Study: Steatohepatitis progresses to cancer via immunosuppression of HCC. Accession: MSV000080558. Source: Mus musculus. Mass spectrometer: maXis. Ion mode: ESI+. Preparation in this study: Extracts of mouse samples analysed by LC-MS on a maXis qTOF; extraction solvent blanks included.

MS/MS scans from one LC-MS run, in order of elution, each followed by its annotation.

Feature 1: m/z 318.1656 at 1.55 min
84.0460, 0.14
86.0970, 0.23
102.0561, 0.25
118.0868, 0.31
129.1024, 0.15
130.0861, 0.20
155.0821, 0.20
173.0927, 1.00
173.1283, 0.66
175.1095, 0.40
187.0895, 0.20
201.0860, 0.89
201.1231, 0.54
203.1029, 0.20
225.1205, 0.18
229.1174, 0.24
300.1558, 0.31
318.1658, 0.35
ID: Likely formula C13H23N3O6 ([M+H]+, ion C13H24N3O6+).
Fragment ions: 318.1658 = precursor; 300.1558 = C13H22N3O5+ (loss of H2O); 203.1029 = C8H15N2O4+; 201.1231 = C9H17N2O3+; 173.1283 = C8H17N2O2+; 173.0927 = C7H13N2O3+; 155.0821 = C7H11N2O2+; 130.0861 = C6H12NO2+; 129.1024 = C6H13N2O+; 118.0868 = C5H12NO2+; 86.0970 = C5H12N+

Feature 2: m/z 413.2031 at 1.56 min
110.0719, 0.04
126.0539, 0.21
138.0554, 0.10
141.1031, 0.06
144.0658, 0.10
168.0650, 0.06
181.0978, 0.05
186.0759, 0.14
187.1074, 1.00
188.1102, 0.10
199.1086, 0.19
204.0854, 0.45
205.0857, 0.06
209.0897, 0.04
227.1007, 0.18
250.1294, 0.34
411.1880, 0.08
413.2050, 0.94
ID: Likely formula C18H28N4O7 ([M+H]+, ion C18H29N4O7+).
Chance of each structure for C18H28N4O7 [M+H]+: CC(NC(=O)C1CCCN1C(=O)C(CCC(=O)O)NC(=O)C1CCCN1)C(=O)O (in silico): 16%; other: 84%
Fragment ions: 413.2050 = precursor; 250.1294 = C10H20NO6+; 205.0857 = C12H13O3+; 199.1086 = C9H15N2O3+; 187.1074 = C8H15N2O3+; 186.0759 = C8H12NO4+; 181.0978 = C9H13N2O2+; 168.0650 = C8H10NO3+; 144.0658 = C6H10NO3+; 141.1031 = C7H13N2O+; 138.0554 = C7H8NO2+; 126.0539 = C4H6N4O+•

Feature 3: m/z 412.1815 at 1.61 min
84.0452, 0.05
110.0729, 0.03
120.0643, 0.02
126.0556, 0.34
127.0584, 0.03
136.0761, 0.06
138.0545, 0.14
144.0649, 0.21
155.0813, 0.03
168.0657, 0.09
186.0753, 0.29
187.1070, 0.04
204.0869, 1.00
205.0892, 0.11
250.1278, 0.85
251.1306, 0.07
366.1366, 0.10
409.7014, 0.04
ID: Likely formula C16H29NO11 ([M+H]+, ion C16H30NO11+).
Chance of each structure for C16H29NO11 [M+H]+: CCOC1OC(CO)C(O)C(OC2OC(CO)C(O)C(O)C2O)C1NC(C)=O (in silico): 16%; CCOC1OC(CO)C(O)C(OC2OC(CO)C(O)C(O)C2NC(C)=O)C1O: 3%; other: 81%
Fragment ions: 250.1278 = C10H20NO6+; 204.0869 = C8H14NO5+; 186.0753 = C8H12NO4+; 168.0657 = C8H10NO3+; 144.0649 = C6H10NO3+; 138.0545 = C7H8NO2+; 136.0761 = C8H10NO+; 126.0556 = C6H8NO2+; 84.0452 = C4H6NO+

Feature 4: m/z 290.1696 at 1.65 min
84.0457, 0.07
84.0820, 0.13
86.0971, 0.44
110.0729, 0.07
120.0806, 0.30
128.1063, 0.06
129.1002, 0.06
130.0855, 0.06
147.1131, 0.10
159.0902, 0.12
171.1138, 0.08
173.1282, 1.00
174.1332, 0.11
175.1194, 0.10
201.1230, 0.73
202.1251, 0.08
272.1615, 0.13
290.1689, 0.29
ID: Likely formula C12H23N3O5 ([M+H]+, ion C12H24N3O5+).
Fragment ions: 290.1689 = precursor; 272.1615 = C12H22N3O4+ (loss of H2O); 201.1230 = C9H17N2O3+ (loss of C3H7NO2); 173.1282 = C8H17N2O2+; 171.1138 = C8H15N2O2+; 147.1131 = C6H15N2O2+; 130.0855 = C6H12NO2+; 128.1063 = C7H14NO+; 120.0806 = C8H10N+; 86.0971 = C5H12N+

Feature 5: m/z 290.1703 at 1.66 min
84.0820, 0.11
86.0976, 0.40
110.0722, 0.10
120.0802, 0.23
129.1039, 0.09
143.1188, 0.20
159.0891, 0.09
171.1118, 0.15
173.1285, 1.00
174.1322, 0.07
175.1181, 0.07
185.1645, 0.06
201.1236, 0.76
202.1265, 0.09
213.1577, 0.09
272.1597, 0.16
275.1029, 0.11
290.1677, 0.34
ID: Likely formula C12H23N3O5 ([M+H]+, ion C12H24N3O5+).
Fragment ions: 272.1597 = C12H22N3O4+ (loss of H2O); 201.1236 = C9H17N2O3+ (loss of C3H7NO2); 185.1645 = C10H21N2O+; 173.1285 = C8H17N2O2+; 143.1188 = C7H15N2O+; 120.0802 = C8H10N+; 110.0722 = C5H8N3+

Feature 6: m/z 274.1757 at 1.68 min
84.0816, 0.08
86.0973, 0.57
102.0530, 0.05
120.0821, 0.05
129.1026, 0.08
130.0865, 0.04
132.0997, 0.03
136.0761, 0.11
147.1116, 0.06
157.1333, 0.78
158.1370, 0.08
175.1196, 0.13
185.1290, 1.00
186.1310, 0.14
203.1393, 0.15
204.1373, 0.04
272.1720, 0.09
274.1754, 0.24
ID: Likely formula C12H23N3O4 ([M+H]+, ion C12H24N3O4+).
Fragment ions: 203.1393 = C9H19N2O3+ (loss of C3H5NO); 185.1290 = C9H17N2O2+ (loss of C3H7NO2); 157.1333 = C8H17N2O+; 136.0761 = C8H10NO+; 130.0865 = C6H12NO2+; 129.1026 = C6H13N2O+; 86.0973 = C5H12N+; 84.0816 = C5H10N+

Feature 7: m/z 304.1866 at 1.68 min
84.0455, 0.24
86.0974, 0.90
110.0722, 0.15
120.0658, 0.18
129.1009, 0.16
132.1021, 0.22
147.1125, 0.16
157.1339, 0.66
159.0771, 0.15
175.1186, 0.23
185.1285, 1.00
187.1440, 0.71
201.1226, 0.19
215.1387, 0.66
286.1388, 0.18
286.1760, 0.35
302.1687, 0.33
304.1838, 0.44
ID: Likely formula C13H25N3O5 ([M+H]+, ion C13H26N3O5+).
Fragment ions: 304.1838 = precursor; 286.1760 = C13H24N3O4+ (loss of H2O); 215.1387 = C10H19N2O3+ (loss of C3H7NO2); 201.1226 = C9H17N2O3+; 187.1440 = C9H19N2O2+; 185.1285 = C9H17N2O2+; 159.0771 = C6H11N2O3+; 157.1339 = C8H17N2O+; 147.1125 = C6H15N2O2+; 132.1021 = C6H14NO2+; 120.0658 = C4H10NO3+; 110.0722 = C5H8N3+; 86.0974 = C5H12N+

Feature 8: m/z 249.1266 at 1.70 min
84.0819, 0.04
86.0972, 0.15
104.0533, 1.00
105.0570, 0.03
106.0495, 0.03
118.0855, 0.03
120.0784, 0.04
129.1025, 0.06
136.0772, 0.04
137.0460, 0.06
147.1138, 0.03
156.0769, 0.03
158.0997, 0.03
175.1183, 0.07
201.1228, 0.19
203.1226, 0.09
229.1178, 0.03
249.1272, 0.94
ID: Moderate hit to met-val, CSCCC(N)C(=O)NC(C(=O)O)C(C)C; C10H20N2O3S as [M+H]+. The formula is firmer than the structure.
Fragment ions: 249.1272 = precursor; 201.1228 = C9H17N2O3+ (loss of CH4S); 158.0997 = C8H16NS+ (loss of C2H5NO3); 129.1025 = C6H13N2O+; 118.0855 = C5H12NO2+; 104.0533 = C4H10NS+; 86.0972 = C5H12N+; 84.0819 = C5H10N+
